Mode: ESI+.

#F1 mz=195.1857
195.186 100 precursor
152.131 24
109.076 22 C6H9N2+ loss of C6H14
165.139 11 C10H17N2+ loss of C2H6
86.097 2 C5H12N+
What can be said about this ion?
The ion is C12H23N2+. Likely class: Azoles. Confidence 1.00. RT 378 s.

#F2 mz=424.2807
424.280 100 precursor
110.071 74 C5H8N3+
156.077 32 C6H10N3O2+
95.060 17 C5H7N2+
422.264 17
168.077 10 C7H10N3O2+
86.097 9 C5H12N+
83.060 4 C4H7N2+
Which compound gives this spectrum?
Ion C22H38N3O5+, likely [M+H]+ of C22H37N3O5; structure open. Likely class: Carboxylic acids and derivatives. Confidence 0.94. RT 406 s.
Possible structures for C22H37N3O5 [M+H]+ (probability): O=C(O)CCCCCCCCCCCCCCC(=O)NC(Cc1cnc[nH]1)C(=O)O (in silico): 13% | CCCCCCCC(=O)OCCCCCCCC(=O)NC(Cc1cnc[nH]1)C(=O)O (in silico): 3% | none of these: 84%

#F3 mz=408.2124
86.096 100 C5H12N+
243.134 35 C11H19N2O4+
279.171 32 C15H23N2O3+
120.081 22 C8H10N+
408.214 20 precursor
136.076 11 C8H10NO+
110.071 8 C5H8N3+
166.087 6 C9H12NO2+
249.159 5 C14H21N2O2+
70.065 4 C4H8N+
84.045 4 C4H6NO+
Annotation?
Ion C20H30N3O6+, likely [M+H]+ of C20H29N3O6; structure open. Likely class: Carboxylic acids and derivatives. Confidence 0.99. RT 367 s.
Possible structures for C20H29N3O6 [M+H]+ (probability): CC(C)CC(NC(=O)CCC(N)C(=O)O)C(=O)NC(Cc1ccccc1)C(=O)O (in silico): 20% | CCC(C)C(NC(=O)CCC(N)C(=O)O)C(=O)NC(Cc1ccccc1)C(=O)O: 12% | none of these: 68%

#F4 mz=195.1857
195.185 100 precursor
109.076 61 C6H9N2+ loss of C6H14
152.131 44
95.086 3 C7H11+
What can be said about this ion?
The ion is C12H23N2+. Likely class: Azoles. Confidence 1.00. RT 392 s.

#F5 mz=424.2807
424.280 100 precursor
110.071 82 C5H8N3+
156.077 33 C6H10N3O2+
95.060 19 C5H7N2+
422.264 16
86.096 12 C5H12N+
168.077 11 C7H10N3O2+
70.065 5 C4H8N+
Annotation?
Ion C22H38N3O5+, likely [M+H]+ of C22H37N3O5; structure open. Likely class: Carboxylic acids and derivatives. Confidence 0.93. RT 402 s.
Possible structures for C22H37N3O5 [M+H]+ (probability): O=C(O)CCCCCCCCCCCCCCC(=O)NC(Cc1cnc[nH]1)C(=O)O (in silico): 13% | CCCCCCCC(=O)OCCCCCCCC(=O)NC(Cc1cnc[nH]1)C(=O)O (in silico): 3% | none of these: 84%

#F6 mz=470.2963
86.096 100 C5H12N+
242.150 31 C11H20N3O3+
116.071 30 C5H10NO2+
355.235 30 C17H31N4O4+
229.154 29 C11H21N2O3+
131.118 21 C6H15N2O+
470.296 9 precursor
197.129 7 C10H17N2O2+
215.139 7 C10H19N2O3+
70.065 6 C4H8N+
166.086 5 C9H12NO2+
185.165 3
Identity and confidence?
Ion C22H40N5O6+, likely [M+H]+ of C22H39N5O6; structure open. Confidence 0.99. RT 369 s.

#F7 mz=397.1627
136.062 100 C5H6N5+
268.105 37 C10H14N5O4+
182.050 19
148.062 16 C6H6N5+
110.072 13 C5H8N3+
120.081 4 C8H10N+
Annotation?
Ion C19H21N6O4+, likely [M+H]+ of C19H20N6O4; structure open. Likely class: Purine nucleosides. Confidence 0.99. RT 375 s.
Possible structures for C19H20N6O4 [M+H]+ (probability): OCC1OC(n2cnc3c(NCc4c[nH]c5ccccc45)ncnc32)C(O)C1O (in silico): 21% | none of these: 79%

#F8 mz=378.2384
86.096 100 C5H12N+
213.160 72 C11H21N2O2+
185.165 59 C10H21N2O+
72.081 30 C4H10N+
120.080 14 C8H10N+
166.086 9 C9H12NO2+
82.065 8 C5H8N+
241.155 7 C12H21N2O3+
218.118 4 C13H16NO2+
Identity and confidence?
Ion C20H32N3O4+, likely [M+H]+ of C20H31N3O4; structure open. Likely class: Polypeptides. Confidence 0.99. RT 367 s.
Possible structures for C20H31N3O4 [M+H]+ (probability): Ile-Val-Phe, CCC(C)C(N)C(=O)NC(C(=O)NC(Cc1ccccc1)C(=O)O)C(C)C: 44% | Leu-Val-Phe, CC(C)CC(N)C(=O)NC(C(=O)NC(Cc1ccccc1)C(=O)O)C(C)C: 4% | Val-Ile-Phe, CCC(C)C(NC(=O)C(N)C(C)C)C(=O)NC(Cc1ccccc1)C(=O)O: 3% | none of these: 49%

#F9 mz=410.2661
410.264 100 precursor
110.071 76 C5H8N3+
156.077 31 C6H10N3O2+
364.259 10 C20H34N3O3+ loss of CH2O2
86.096 9 C5H12N+
95.060 7 C5H7N2+
82.064 4 C5H8N+
What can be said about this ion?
Ion C21H36N3O5+, likely [M+H]+ of C21H35N3O5; structure open. Likely class: Carboxylic acids and derivatives. Confidence 0.97. RT 419 s.
Possible structures for C21H35N3O5 [M+H]+ (probability): O=C(O)CCCCCCCCCCCCCC(=O)NC(Cc1cnc[nH]1)C(=O)O (in silico): 21% | none of these: 79%

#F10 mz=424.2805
424.281 100 precursor
110.071 73 C5H8N3+
156.077 26 C6H10N3O2+
86.097 16 C5H12N+
125.097 8
72.081 5 C4H10N+
83.060 4 C4H7N2+
What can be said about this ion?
Ion C22H38N3O5+, likely [M+H]+ of C22H37N3O5; structure open. Likely class: Carboxylic acids and derivatives. Confidence 0.95. RT 397 s.
Possible structures for C22H37N3O5 [M+H]+ (probability): O=C(O)CCCCCCCCCCCCCCC(=O)NC(Cc1cnc[nH]1)C(=O)O (in silico): 13% | CCCCCCCC(=O)OCCCCCCCC(=O)NC(Cc1cnc[nH]1)C(=O)O (in silico): 3% | none of these: 84%

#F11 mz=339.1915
339.192 100 precursor
194.118 41 C11H16NO2+
293.187 16 C16H25N2O3+ loss of CH2O2
152.071 15 C8H10NO2+
134.060 8 C8H8NO+
86.096 5 C5H12N+
Annotation?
Ion C17H27N2O5+, likely [M+H]+ of C17H26N2O5; structure open. Confidence 0.73. RT 443 s.
Possible structures for C17H26N2O5 [M+H]+ (probability): CCOC(=O)C(Cc1ccc(O)c(O)c1)NC(=O)C(N)CC(C)C: 7% | CCOC(=O)C(CC(C)C)NC(=O)C(N)Cc1ccc(O)c(O)c1: 5% | CCOC(=O)C(NC(=O)C(N)Cc1ccc(O)c(O)c1)C(C)CC: 4% | none of these: 84%

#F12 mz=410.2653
410.264 100 precursor
110.071 75 C5H8N3+
156.077 25 C6H10N3O2+
364.259 11 C20H34N3O3+ loss of CH2O2
125.060 7 C7H9O2+
95.060 7 C5H7N2+
86.097 4 C5H12N+
218.118 4 C13H16NO2+
82.065 3 C5H8N+
What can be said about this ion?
Ion C21H36N3O5+, likely [M+H]+ of C21H35N3O5; structure open. Likely class: Carboxylic acids and derivatives. Confidence 0.97. RT 420 s.
Possible structures for C21H35N3O5 [M+H]+ (probability): O=C(O)CCCCCCCCCCCCCC(=O)NC(Cc1cnc[nH]1)C(=O)O (in silico): 21% | none of these: 79%

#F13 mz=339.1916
339.191 100 precursor
194.117 41 C11H16NO2+
176.107 24 C11H14NO+
152.071 16 C8H10NO2+
293.186 13 C16H25N2O3+ loss of CH2O2
72.081 6 C4H10N+
123.081 5 C8H11O+
Which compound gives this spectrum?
Ion C17H27N2O5+, likely [M+H]+ of C17H26N2O5; structure open. Likely class: Carboxylic acids and derivatives. Confidence 0.84. RT 445 s.

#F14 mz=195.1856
195.185 100 precursor
109.076 53 C6H9N2+ loss of C6H14
152.131 42
95.085 2
Which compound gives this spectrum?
The ion is C12H23N2+. Likely class: Azoles. Confidence 1.00. RT 395 s.

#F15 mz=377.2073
241.155 100 C12H21N2O3+
82.065 75 C5H8N+
377.207 75 precursor
172.112 40 C12H14N+
86.096 32 C5H12N+
195.149 29 C11H19N2O+
218.118 19 C13H16NO2+
120.081 19 C8H10N+
213.160 14 C11H21N2O2+
72.080 6 C4H10N+
What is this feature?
Ion C20H29N2O5+, likely [M+H]+ of C20H28N2O5; structure open. Likely class: Carboxylic acids and derivatives. Confidence 0.96. RT 375 s.

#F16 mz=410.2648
410.265 100 precursor
110.071 80 C5H8N3+
156.077 33 C6H10N3O2+
275.140 20
82.065 20 C5H8N+
228.102 16
120.081 16 C8H10N+
86.096 11 C5H12N+
125.096 6 C8H13O+
70.065 5 C4H8N+
Annotation?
Ion C21H36N3O5+, likely [M+H]+ of C21H35N3O5; structure open. Likely class: Carboxylic acids and derivatives. Confidence 0.94. RT 405 s.
Possible structures for C21H35N3O5 [M+H]+ (probability): O=C(O)CCCCCCCCCCCCCC(=O)NC(Cc1cnc[nH]1)C(=O)O (in silico): 18% | none of these: 82%

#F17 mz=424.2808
110.071 100 C5H8N3+
424.280 90 precursor
156.077 35 C6H10N3O2+
378.275 13 C21H36N3O3+ loss of CH2O2
125.096 11 C8H13O+
97.101 10 C7H13+
95.061 9 C5H7N2+
111.075 6
83.060 5 C4H7N2+
What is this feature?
Ion C22H38N3O5+, likely [M+H]+ of C22H37N3O5; structure open. Likely class: Carboxylic acids and derivatives. Confidence 0.98. RT 437 s.
Possible structures for C22H37N3O5 [M+H]+ (probability): O=C(O)CCCCCCCCCCCCCCC(=O)NC(Cc1cnc[nH]1)C(=O)O (in silico): 13% | CCCCCCCC(=O)OCCCCCCCC(=O)NC(Cc1cnc[nH]1)C(=O)O (in silico): 3% | none of these: 84%

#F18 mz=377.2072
377.207 100 precursor
172.112 94 C12H14N+
218.118 60 C13H16NO2+
82.065 27 C5H8N+
241.155 19 C12H21N2O3+
120.081 10 C8H10N+
86.097 6 C5H12N+
129.070 5 C10H9+
155.086 4 C12H11+
What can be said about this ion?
Ion C20H29N2O5+, likely [M+H]+ of C20H28N2O5; structure open. Likely class: Carboxylic acids and derivatives. Confidence 0.95. RT 395 s.

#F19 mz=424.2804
110.071 100 C5H8N3+
424.280 90 precursor
156.077 38 C6H10N3O2+
95.061 24 C5H7N2+
422.265 20
168.077 16 C7H10N3O2+
97.101 12 C7H13+
86.097 11 C5H12N+
125.096 11 C8H13O+
111.074 7
120.081 5 C8H10N+
83.060 5 C4H7N2+
70.065 4 C4H8N+
Which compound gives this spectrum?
Ion C22H38N3O5+, likely [M+H]+ of C22H37N3O5; structure open. Likely class: Carboxylic acids and derivatives. Confidence 0.95. RT 407 s.
Possible structures for C22H37N3O5 [M+H]+ (probability): O=C(O)CCCCCCCCCCCCCCC(=O)NC(Cc1cnc[nH]1)C(=O)O (in silico): 13% | CCCCCCCC(=O)OCCCCCCCC(=O)NC(Cc1cnc[nH]1)C(=O)O (in silico): 3% | none of these: 84%

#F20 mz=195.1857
195.185 100 precursor
109.076 59 C6H9N2+ loss of C6H14
152.131 43
139.123 3 C8H15N2+ loss of C4H8
95.085 2
Identity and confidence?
The ion is C12H23N2+. Likely class: Azoles. Confidence 1.00. RT 394 s.

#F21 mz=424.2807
424.280 100 precursor
110.071 84 C5H8N3+
156.077 28 C6H10N3O2+
378.275 11 C21H36N3O3+ loss of CH2O2
97.101 10 C7H13+
125.096 7 C8H13O+
86.096 5 C5H12N+
112.087 5 C5H10N3+
83.060 4 C4H7N2+
Which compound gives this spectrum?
Ion C22H38N3O5+, likely [M+H]+ of C22H37N3O5; structure open. Likely class: Carboxylic acids and derivatives. Confidence 0.98. RT 423 s.
Possible structures for C22H37N3O5 [M+H]+ (probability): O=C(O)CCCCCCCCCCCCCCC(=O)NC(Cc1cnc[nH]1)C(=O)O (in silico): 13% | CCCCCCCC(=O)OCCCCCCCC(=O)NC(Cc1cnc[nH]1)C(=O)O (in silico): 3% | none of these: 84%

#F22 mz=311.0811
311.081 100 precursor
156.077 68 C6H10N3O2+ (*Nc1cc(OC)nc(OC)n1)
108.045 49 C6H6NO+
92.049 37 C6H6N+ (*c1ccc(N)cc1)
154.061 10 C6H8N3O2+ (*Nc1cc(OC)nc(OC)n1)
223.217 8
173.058 6
245.104 6 C12H13N4O2+ loss of H2O2S
116.070 4
127.051 3 C5H7N2O2+
Annotation?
Sulfadimethoxine, C12H14N4O4S, [M+H]+, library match (level 2). SMILES COc1cc(NS(=O)(=O)c2ccc(N)cc2)nc(OC)n1. Class: Benzenoids / Benzene and substituted derivatives. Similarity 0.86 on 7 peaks. RT 420 s.

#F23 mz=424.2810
424.280 100 precursor
110.071 79 C5H8N3+
156.077 27 C6H10N3O2+
378.275 10 C21H36N3O3+ loss of CH2O2
97.101 8 C7H13+
125.096 7 C8H13O+
95.061 6 C5H7N2+
111.075 6
83.060 4 C4H7N2+
86.096 2
Identity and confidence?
Ion C22H38N3O5+, likely [M+H]+ of C22H37N3O5; structure open. Likely class: Carboxylic acids and derivatives. Confidence 0.98. RT 451 s.
Possible structures for C22H37N3O5 [M+H]+ (probability): O=C(O)CCCCCCCCCCCCCCC(=O)NC(Cc1cnc[nH]1)C(=O)O (in silico): 13% | CCCCCCCC(=O)OCCCCCCCC(=O)NC(Cc1cnc[nH]1)C(=O)O (in silico): 3% | none of these: 84%

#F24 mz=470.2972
86.097 100 C5H12N+
229.155 33 C11H21N2O3+
116.071 31 C5H10NO2+
355.234 28 C17H31N4O4+
242.150 28 C11H20N3O3+
131.118 15 C6H15N2O+
70.065 10 C4H8N+
215.140 9 C10H19N2O3+
185.130 5
Annotation?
Ion C22H40N5O6+, likely [M+H]+ of C22H39N5O6; structure open. Confidence 0.99. RT 371 s.

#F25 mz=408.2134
86.096 100 C5H12N+
279.171 30 C15H23N2O3+
243.134 27 C11H19N2O4+
120.081 26 C8H10N+
408.212 19 precursor
136.075 13 C8H10NO+
110.071 9 C5H8N3+
166.086 9 C9H12NO2+
249.159 7 C14H21N2O2+
196.097 6 C10H14NO3+
72.081 5 C4H10N+
What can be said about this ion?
Ion C20H30N3O6+, likely [M+H]+ of C20H29N3O6; structure open. Likely class: Carboxylic acids and derivatives. Confidence 0.98. RT 366 s.
Possible structures for C20H29N3O6 [M+H]+ (probability): CC(C)CC(NC(=O)CCC(N)C(=O)O)C(=O)NC(Cc1ccccc1)C(=O)O (in silico): 20% | CCC(C)C(NC(=O)CCC(N)C(=O)O)C(=O)NC(Cc1ccccc1)C(=O)O: 12% | none of these: 68%

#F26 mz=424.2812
424.280 100 precursor
110.071 74 C5H8N3+
156.077 26 C6H10N3O2+
378.275 10 C21H36N3O3+ loss of CH2O2
97.101 9 C7H13+
111.075 4
83.061 3 C4H7N2+
Best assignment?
Ion C22H38N3O5+, likely [M+H]+ of C22H37N3O5; structure open. Likely class: Carboxylic acids and derivatives. Confidence 0.98. RT 435 s.
Possible structures for C22H37N3O5 [M+H]+ (probability): O=C(O)CCCCCCCCCCCCCCC(=O)NC(Cc1cnc[nH]1)C(=O)O (in silico): 13% | CCCCCCCC(=O)OCCCCCCCC(=O)NC(Cc1cnc[nH]1)C(=O)O (in silico): 3% | none of these: 84%

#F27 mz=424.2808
424.279 100 precursor
110.071 65 C5H8N3+
156.077 29 C6H10N3O2+
378.275 13 C21H36N3O3+ loss of CH2O2
97.101 9 C7H13+
125.096 8 C8H13O+
95.060 7 C5H7N2+
111.074 5
112.087 4 C5H10N3+
83.060 4 C4H7N2+
107.086 3 C8H11+
93.045 2
157.080 2
What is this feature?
Ion C22H38N3O5+, likely [M+H]+ of C22H37N3O5; structure open. Likely class: Carboxylic acids and derivatives. Confidence 0.98. RT 446 s.
Possible structures for C22H37N3O5 [M+H]+ (probability): O=C(O)CCCCCCCCCCCCCCC(=O)NC(Cc1cnc[nH]1)C(=O)O (in silico): 13% | CCCCCCCC(=O)OCCCCCCCC(=O)NC(Cc1cnc[nH]1)C(=O)O (in silico): 3% | none of these: 84%

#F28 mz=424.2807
424.280 100 precursor
110.071 77 C5H8N3+
156.077 29 C6H10N3O2+
97.102 9 C7H13+
111.074 5
86.097 4 C5H12N+
83.061 3 C4H7N2+
Which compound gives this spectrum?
Ion C22H38N3O5+, likely [M+H]+ of C22H37N3O5; structure open. Likely class: Carboxylic acids and derivatives. Confidence 0.97. RT 421 s.
Possible structures for C22H37N3O5 [M+H]+ (probability): O=C(O)CCCCCCCCCCCCCCC(=O)NC(Cc1cnc[nH]1)C(=O)O (in silico): 13% | CCCCCCCC(=O)OCCCCCCCC(=O)NC(Cc1cnc[nH]1)C(=O)O (in silico): 3% | none of these: 84%

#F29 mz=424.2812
424.280 100 precursor
110.071 78 C5H8N3+
156.077 29 C6H10N3O2+
378.275 11 C21H36N3O3+ loss of CH2O2
97.101 10 C7H13+
111.075 6
86.096 5 C5H12N+
83.060 3 C4H7N2+
What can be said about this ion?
Ion C22H38N3O5+, likely [M+H]+ of C22H37N3O5; structure open. Likely class: Carboxylic acids and derivatives. Confidence 0.98. RT 420 s.
Possible structures for C22H37N3O5 [M+H]+ (probability): O=C(O)CCCCCCCCCCCCCCC(=O)NC(Cc1cnc[nH]1)C(=O)O (in silico): 13% | CCCCCCCC(=O)OCCCCCCCC(=O)NC(Cc1cnc[nH]1)C(=O)O (in silico): 3% | none of these: 84%

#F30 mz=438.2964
438.294 100 precursor
110.071 80 C5H8N3+
156.077 33 C6H10N3O2+
95.060 18 C5H7N2+
70.065 5 C4H8N+
Identity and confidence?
The ion is C23H40N3O5+. Likely class: Carboxylic acids and derivatives. Confidence 0.99. RT 447 s.

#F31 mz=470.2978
86.096 100 C5H12N+
242.150 56 C11H20N3O3+
355.233 46 C17H31N4O4+
229.155 43 C11H21N2O3+
116.071 30 C5H10NO2+
131.118 25 C6H15N2O+
470.296 13 precursor
214.156 9 C10H20N3O2+
197.128 8 C10H17N2O2+
84.044 6 C4H6NO+
70.065 6 C4H8N+
128.071 5 C6H10NO2+
101.071 5 C4H9N2O+
What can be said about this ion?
Ion C22H40N5O6+, likely [M+H]+ of C22H39N5O6; structure open. Confidence 0.99. RT 368 s.

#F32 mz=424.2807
110.071 100 C5H8N3+
424.280 91 precursor
156.077 38 C6H10N3O2+
378.275 12 C21H36N3O3+ loss of CH2O2
97.101 12 C7H13+
125.096 11 C8H13O+
95.061 10 C5H7N2+
111.074 6
83.061 5 C4H7N2+
93.045 4
Which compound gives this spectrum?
Ion C22H38N3O5+, likely [M+H]+ of C22H37N3O5; structure open. Likely class: Carboxylic acids and derivatives. Confidence 0.98. RT 436 s.
Possible structures for C22H37N3O5 [M+H]+ (probability): O=C(O)CCCCCCCCCCCCCCC(=O)NC(Cc1cnc[nH]1)C(=O)O (in silico): 13% | CCCCCCCC(=O)OCCCCCCCC(=O)NC(Cc1cnc[nH]1)C(=O)O (in silico): 3% | none of these: 84%

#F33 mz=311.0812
311.081 100 precursor
156.077 64 C6H10N3O2+ (*Nc1cc(OC)nc(OC)n1)
108.045 52 C6H6NO+
92.050 34 C6H6N+ (*c1ccc(N)cc1)
154.062 9 C6H8N3O2+ (*Nc1cc(OC)nc(OC)n1)
223.217 8
173.059 7
245.104 5 C12H13N4O2+ loss of H2O2S
127.050 4 C5H7N2O2+
157.080 4
80.049 2 C5H6N+
116.070 2
What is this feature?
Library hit: Sulfadimethoxine; C12H14N4O4S; [M+H]+; COc1cc(NS(=O)(=O)c2ccc(N)cc2)nc(OC)n1. Class: Benzene and substituted derivatives. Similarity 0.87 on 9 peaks. RT 421 s.

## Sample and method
Sample origin: Pseudoalteromonas
Instrument: impact II
Sample metadata: medium: agar; extract: Wet; strain: Of5-H5
Title: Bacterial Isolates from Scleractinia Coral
